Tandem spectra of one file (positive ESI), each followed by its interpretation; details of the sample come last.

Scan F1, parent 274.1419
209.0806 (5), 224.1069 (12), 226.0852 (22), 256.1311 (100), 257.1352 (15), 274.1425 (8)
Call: C16H20NO3+; most likely C16H19NO3 as [M+H]+. No structure assigned. Likely class: Quinolines and derivatives. Retention time: 4.4 min.
Chance of each structure for C16H19NO3 [M+H]+: COc1c(C=CC(C)(C)O)c(=O)n(C)c2ccccc12 (45%); not listed (55%)

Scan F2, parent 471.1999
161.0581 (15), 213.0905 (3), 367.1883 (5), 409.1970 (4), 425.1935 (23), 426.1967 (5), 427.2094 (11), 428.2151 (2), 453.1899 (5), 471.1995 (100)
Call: C26H30O8, [M+H]+: Limonin or an isomer (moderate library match). C1(C)(C)OC2CC(=O)OCC23C1CC(=O)C1(C)C3CCC2(C)C(c3ccoc3)OC(=O)C3OC321. Compound class: Lipids and lipid-like molecules / Prenol lipids. Retention time: 4.8 min.

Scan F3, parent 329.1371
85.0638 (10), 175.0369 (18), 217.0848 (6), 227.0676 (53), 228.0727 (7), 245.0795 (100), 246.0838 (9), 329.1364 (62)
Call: Composition C19H21O5+; not identified further. Likely class: Coumarins and derivatives. Retention time: 5.9 min.
Chance of each structure for C19H22O6 [M+H-H2O]+: CC(C)CC(=O)OC1C(O)c2c(ccc3ccc(=O)oc23)OC1(C)C (13%); not listed (87%)

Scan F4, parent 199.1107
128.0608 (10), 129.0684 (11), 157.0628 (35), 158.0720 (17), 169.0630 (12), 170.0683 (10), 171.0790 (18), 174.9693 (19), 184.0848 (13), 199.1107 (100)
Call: Composition C14H15O+; not identified further. Retention time: 4.6 min.

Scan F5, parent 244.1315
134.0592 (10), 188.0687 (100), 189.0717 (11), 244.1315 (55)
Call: Main product ions: 188.0687 C11H10NO2+, 134.0592 C8H8NO+. C15H18NO2+; most likely C15H17NO2 as [M+H]+. No structure assigned. Likely class: Quinolines and derivatives. Retention time: 4.8 min.
Chance of each structure for C15H17NO2 [M+H]+: Cn1c(=O)c2c(c3ccccc31)OC(C)(C)CC2 (20%); not listed (80%)

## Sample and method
Organism: Citrus sinensis
MS platform: maXis 4G
Preparation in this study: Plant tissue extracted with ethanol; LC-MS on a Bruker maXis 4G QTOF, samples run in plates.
Run details: material: Leaf; strain: Temple; hlb disease rating: 3.5; genotype: rootstock: Cleopatra Mandarin
Title: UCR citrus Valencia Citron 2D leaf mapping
